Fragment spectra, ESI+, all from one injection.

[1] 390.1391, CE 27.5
193.0492: 100 C10H9O4+ / 85.0289: 35 C4H5O2+ / 147.0439: 11 C9H7O2+ / 97.0287: 10 C5H5O2+ / 69.0341: 9 C4H5O+ / 119.0492: 7 C8H7O+ / 145.0492: 6 / 229.0699: 5 / 91.0544: 5 C7H7+ / 127.0387: 4 C6H7O3+ / 61.0292: 4 C2H5O2+ / 81.0340: 4 C5H5O+ / 211.0609: 3 / 109.0286: 2 C6H5O2+ / 95.0494: 2 C6H7O+ / 234.9897: 2 / 99.0442: 2 C5H7O2+ / 165.0543: 2 C9H9O3+
Identity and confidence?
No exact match. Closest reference: 3-[4-[(2S,3R,4S,5S,6R)-3,4,5-trihydroxy-6-(hydroxymethyl)oxan-2-yl]oxyphenyl]prop-2-enoic acid, O=C(O)C=Cc1ccc(OC2OC(CO)C(O)C(O)C2O)cc1 ([M+NH4]+ 344.1340), shifted by +46.0055 (+CH2O2). That gives C16H20O10 ([M+NH4]+). The formula is firmer than the structure. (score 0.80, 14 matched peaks).

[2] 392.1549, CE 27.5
181.0493: 100 C9H9O4+ / 213.0756: 68 C10H13O5+ / 154.0623: 68 C8H10O3+• / 149.0233: 61 C8H5O3+ / 85.0289: 19 C4H5O2+ / 109.0651: 18 C7H9O+ / 150.0267: 10 / 137.0596: 9 C8H9O2+ / 139.0387: 9 C7H7O3+ / 213.1122: 9 C11H17O4+ / 121.0286: 8 C7H5O2+ / 81.0703: 8 C6H9+ / 57.0707: 6 C4H9+ / 111.0442: 6 C6H7O2+ / 91.0546: 6 C7H7+ / 69.0342: 6 C4H5O+ / 97.0286: 5 C5H5O2+ / 71.0861: 5 C5H11+ / 79.0549: 5 C6H7+ / 166.0262: 4 / 149.0961: 4 C10H13O+ / 65.0393: 4 / 81.0340: 4 / 180.0867: 3 / 169.0857: 3 / 107.0496: 3 / 61.0291: 3 / 109.0288: 3 / 167.0341: 3 / 184.0364: 3 / 177.0910: 3 / 93.0339: 2 / 145.0491: 2 / 93.0703: 2 / 94.0417: 2 / 105.0704: 2
Identity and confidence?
C16H26NO10+; most likely C16H22O10 as [M+NH4]+. No structure assigned. Class: Tannins.
Possible structures for C16H22O10 [M+NH4]+ (probability): COC(=O)c1cc(OC)c(OC2OC(CO)C(O)C(O)C2O)c(OC)c1: 30% | 1-O-(3,4,5-Trimethoxybenzoyl)-b-D-glucopyranoside, COc1cc(C(=O)OC2OC(CO)C(O)C(O)C2O)cc(OC)c1OC: 4% | not listed: 66%

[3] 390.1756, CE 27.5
161.0595: 100 C10H9O2+ / 105.0701: 78 C8H9+ / 133.0647: 76 C9H9O+ / 193.0857: 47 C11H13O3+ / 137.0596: 29 / 211.0961: 18 C11H15O4+ / 115.0544: 15 C9H7+ / 85.0289: 13 C4H5O2+ / 103.0545: 8 C8H7+ / 79.0546: 8 C6H7+ / 147.0436: 8 C9H7O2+ / 91.0546: 6 C7H7+ / 143.0598: 6 / 118.0414: 6 / 97.0286: 5 C5H5O2+ / 55.0187: 5 / 69.0340: 4 / 119.0491: 4 C8H7O+ / 131.0490: 4 C9H7O+ / 107.0856: 4 / 127.0389: 4 C6H7O3+ / 61.0290: 3 / 81.0338: 3 / 179.0702: 3 C10H11O3+
What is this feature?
C17H24O9, [M+NH4]+: Syringin or an isomer (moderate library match). COc1cc(C=CCO)cc(OC)c1OC1OC(CO)C(O)C(O)C1O. Belongs to Organooxygen compounds. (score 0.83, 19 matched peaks).

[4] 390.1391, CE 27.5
193.0493: 100 C10H9O4+ / 85.0289: 31 C4H5O2+ / 147.0439: 13 C9H7O2+ / 97.0287: 9 C5H5O2+ / 69.0342: 8 C4H5O+ / 119.0492: 7 C8H7O+ / 127.0390: 6 C6H7O3+ / 145.0495: 5 / 229.0701: 4 / 91.0546: 4 C7H7+ / 61.0292: 4 C2H5O2+ / 81.0339: 4 C5H5O+ / 211.0595: 3 / 57.0342: 2 C3H5O+ / 109.0288: 2 C6H5O2+ / 99.0444: 2 C5H7O2+
Identity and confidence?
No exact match. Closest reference: 3-[4-[(2S,3R,4S,5S,6R)-3,4,5-trihydroxy-6-(hydroxymethyl)oxan-2-yl]oxyphenyl]prop-2-enoic acid, O=C(O)C=Cc1ccc(OC2OC(CO)C(O)C(O)C2O)cc1 ([M+NH4]+ 344.1340), shifted by +46.0055 (+CH2O2). So [M+NH4]+ of C16H20O10. Treat the relationship as a lead only. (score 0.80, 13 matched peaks).

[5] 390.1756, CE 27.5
161.0595: 100 C10H9O2+ / 105.0702: 75 C8H9+ / 133.0647: 64 C9H9O+ / 193.0857: 49 C11H13O3+ / 85.0289: 19 C4H5O2+ / 115.0544: 15 C9H7+ / 211.0961: 12 C11H15O4+ / 103.0545: 9 C8H7+ / 119.0492: 9 C8H7O+ / 79.0548: 8 C6H7+ / 91.0546: 7 C7H7+ / 97.0286: 6 / 143.0598: 6 / 118.0412: 6 / 69.0341: 5 / 55.0186: 5 / 151.0757: 4 C9H11O2+ / 149.0594: 4 C9H9O2+ / 168.0778: 3 / 61.0290: 3 / 107.0492: 3 C7H7O+ / 127.0388: 3 C6H7O3+ / 153.0546: 3 C8H9O3+ / 167.0698: 3 C9H11O3+ / 145.0495: 3 C6H9O4+ / 81.0340: 2
Identity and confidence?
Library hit: Syringin; C17H24O9; [M+NH4]+; O(C)c1cc(C=CCO)cc(OC)c1OC1OC(CO)C(O)C(O)C1O. Isomers are not excluded. Class: Organooxygen compounds. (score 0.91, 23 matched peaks).

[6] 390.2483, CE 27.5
175.1479: 100 C13H19+ / 119.0856: 69 C9H11+ / 133.1011: 65 C10H13+ / 105.0702: 22 C8H9+ / 69.0706: 20 C5H9+ / 81.0704: 16 C6H9+ / 107.0857: 13 C8H11+ / 123.1168: 13 C9H15+ / 91.0546: 12 C7H7+ / 55.0551: 12 C4H7+ / 85.0654: 11 C5H9O+ / 121.1013: 10 C9H13+ / 193.1588: 10 C13H21O+ / 147.1163: 9 C11H15+ / 95.0858: 9 C7H11+ / 93.0702: 9 C7H9+ / 149.0229: 8 C8H5O3+ / 79.0546: 6 C6H7+ / 145.1011: 6 C11H13+ / 83.0859: 6 C6H11+ / 109.1016: 5 C8H13+ / 67.0548: 5 C5H7+ / 135.1167: 5 C10H15+ / 95.0496: 5 C6H7O+ / 193.1221: 5 C12H17O2+ / 131.0858: 4 / 85.0290: 3 / 123.0803: 3 / 175.1140: 3 / 56.9655: 3 / 228.1668: 3 / 99.0811: 3 / 137.1327: 2
Which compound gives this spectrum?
C19H36NO7+; most likely C19H32O7 as [M+NH4]+. No structure assigned. Class: Prenol lipids.

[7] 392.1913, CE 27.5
167.0701: 100 C9H11O3+ / 213.1119: 59 C11H17O4+ / 107.0494: 49 / 163.0751: 33 C10H11O2+ / 195.1013: 28 C11H15O3+ / 135.0803: 16 C9H11O+ / 85.0289: 11 C4H5O2+ / 149.0232: 6 / 103.0544: 6 C8H7+ / 69.0342: 5 / 105.0703: 4 C8H9+ / 180.0777: 4 / 97.0287: 3 C5H5O2+ / 79.0546: 3 / 131.0490: 3 / 115.0544: 2
Best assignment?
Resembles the [M+NH4]+ spectrum of Dihydroconiferin (COc1cc(CCCO)ccc1OC1OC(CO)C(O)C(O)C1O, m/z 362.1809); the precursor differs by +CH2O. Ion C17H30NO9+, neutral C17H26O9. The link is tentative. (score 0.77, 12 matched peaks).

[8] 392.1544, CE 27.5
149.0232: 100 C8H5O3+ / 213.0754: 50 C10H13O5+ / 151.0388: 46 C8H7O3+ / 125.0598: 34 C7H9O2+ / 165.0545: 20 C9H9O3+ / 150.0264: 18 / 135.0439: 15 C8H7O2+ / 149.0596: 14 C9H9O2+ / 107.0494: 13 C7H7O+ / 195.0646: 13 C10H11O4+ / 153.0544: 12 C8H9O3+ / 177.0543: 12 C10H9O3+ / 57.0707: 11 C4H9+ / 167.0702: 11 C9H11O3+ / 71.0862: 10 C5H11+ / 110.0365: 9 / 85.0290: 8 C4H5O2+ / 121.0283: 6 C7H5O2+ / 167.0337: 6 C8H7O4+ / 133.0282: 6 C8H5O2+ / 61.0291: 6 C2H5O2+ / 121.0648: 5 C8H9O+ / 166.0494: 5 C8H8NO3+ / 111.0443: 4 C6H7O2+ / 79.0548: 4 C6H7+ / 163.0388: 4 / 93.0338: 4 / 65.0393: 3 / 97.0286: 3 / 167.0533: 3 / 194.0438: 2 / 195.0469: 2
What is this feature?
C16H26NO10+; most likely C16H22O10 as [M+NH4]+. No structure assigned. Class: Organooxygen compounds.

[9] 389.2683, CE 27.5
93.0703: 100 C7H9+ / 139.0752: 87 C8H11O2+ / 107.0858: 84 C8H11+ / 135.1168: 43 C10H15+ / 79.0548: 29 C6H7+ / 149.1325: 26 C11H17+ / 97.0652: 20 C6H9O+ / 153.0908: 18 C9H13O2+ / 91.0546: 18 C7H7+ / 209.1535: 17 C13H21O2+ / 237.1479: 17 C14H21O3+ / 95.0859: 16 C7H11+ / 105.0702: 16 C8H9+ / 121.1013: 15 C9H13+ / 121.0649: 14 C8H9O+ / 81.0704: 14 C6H9+ / 219.1374: 11 C14H19O2+ / 191.1430: 9 C13H19O+ / 119.0856: 9 C9H11+ / 159.1171: 8 C12H15+ / 133.1014: 7 C10H13+ / 69.0705: 7 C5H9+ / 55.0550: 7 C4H7+ / 67.0549: 7 C5H7+ / 195.1376: 7 C12H19O2+ / 95.0493: 6 C6H7O+ / 131.0854: 6 C10H11+ / 109.1015: 6 C8H13+ / 135.0801: 6 C9H11O+ / 163.1483: 6 C12H19+ / 109.0649: 6 C7H9O+ / 57.0707: 5 C4H9+ / 173.1323: 5 C13H17+ / 177.1275: 5 C12H17O+ / 145.1015: 5 C11H13+ / 123.0805: 4 C8H11O+
Annotation?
Composition C24H37O4+; not identified further.

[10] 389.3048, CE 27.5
93.0703: 100 C7H9+ / 107.0859: 81 C8H11+ / 81.0706: 77 C6H9+ / 83.0861: 72 C6H11+ / 55.0551: 64 C4H7+ / 69.0706: 61 C5H9+ / 105.0702: 59 C8H9+ / 133.1011: 56 C10H13+ / 95.0858: 55 C7H11+ / 79.0547: 49 C6H7+ / 91.0548: 47 C7H7+ / 135.1168: 43 C10H15+ / 143.0855: 42 C11H11+ / 145.1011: 39 C11H13+ / 119.0856: 37 C9H11+ / 57.0707: 35 C4H9+ / 109.1016: 34 C8H13+ / 371.2943: 29 C25H39O2+ (loss of H2O) / 147.0805: 27 C10H11O+ / 67.0550: 26 C5H7+ / 121.1015: 25 C9H13+ / 161.1324: 22 C12H17+ / 123.1169: 21 C9H15+ / 131.0858: 21 C10H11+ / 149.1328: 20 C11H17+ / 187.1485: 20 C14H19+ / 121.0650: 19 C8H9O+ / 95.0496: 18 C6H7O+ / 189.1273: 16 C13H17O+ / 129.0698: 14 C10H9+ / 159.1170: 14 C12H15+ / 223.1694: 14 C14H23O2+ / 147.1167: 13 C11H15+ / 185.1329: 13 C14H17+ / 219.1747: 13 C15H23O+ / 325.3290: 9
Identity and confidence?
Composition C25H41O3+; not identified further.

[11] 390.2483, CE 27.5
109.1014: 100 C8H13+ / 211.1691: 82 C13H23O2+ / 135.1167: 79 C10H15+ / 95.0858: 32 C7H11+ / 175.1480: 32 C13H19+ / 193.1585: 32 C13H21O+ / 119.0856: 29 C9H11+ / 133.1011: 22 C10H13+ / 107.0859: 21 C8H11+ / 137.0959: 20 C9H13O+ / 81.0704: 19 C6H9+ / 69.0705: 16 C5H9+ / 67.0549: 14 C5H7+ / 121.1012: 14 C9H13+ / 123.0804: 13 C8H11O+ / 93.0701: 11 C7H9+ / 151.1483: 11 C11H19+ / 109.0651: 10 C7H9O+ / 69.0342: 10 C4H5O+ / 151.1115: 10 C10H15O+ / 123.1165: 9 C9H15+ / 83.0860: 8 C6H11+ / 55.0551: 8 C4H7+ / 85.0288: 8 C4H5O2+ / 83.0497: 8 C5H7O+ / 105.0703: 7 C8H9+ / 149.1324: 6 C11H17+ / 85.0652: 4 / 71.0496: 2 / 111.0802: 2 / 139.1116: 2 / 165.1639: 2 / 57.0706: 2 / 99.0805: 2
Identity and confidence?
C19H36NO7+; most likely C19H32O7 as [M+NH4]+. No structure assigned. Class: Fatty Acyls.

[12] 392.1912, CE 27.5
135.0803: 100 C9H11O+ / 163.0751: 83 C10H11O2+ / 107.0858: 80 C8H11+ / 213.1120: 32 C11H17O4+ / 149.0233: 30 C8H5O3+ / 181.0857: 23 C10H13O3+ / 79.0548: 16 C6H7+ / 85.0289: 11 C4H5O2+ / 91.0546: 10 C7H7+ / 117.0701: 10 C9H9+ / 105.0702: 7 C8H9+ / 150.0265: 6 / 93.0703: 5 C7H9+ / 69.0342: 5 C4H5O+ / 109.0653: 5 C7H9O+ / 107.0495: 4 C7H7O+ / 57.0707: 4 / 99.0444: 4 / 115.0544: 3 / 97.0289: 3 / 81.0705: 3 / 85.0652: 2 / 195.1009: 2 / 71.0862: 2 / 139.1115: 2 / 61.0291: 2 / 111.0808: 2
Best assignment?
C17H30NO9+; most likely C17H26O9 as [M+NH4]+. No structure assigned. Class: Prenol lipids.
Possible structures for C17H26O9 [M+NH4]+ (probability): 8-Epideoxyloganin, COC(=O)C1=COC(OC2OC(CO)C(O)C(O)C2O)C2C(C)CCC12: 12% | not listed: 88%

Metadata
Species named by the depositors: Illicium henryi
Acquired on: Q Exactive
Dataset: Reference metabolome of Illicium henryi, several tissues, redundant spectra removed
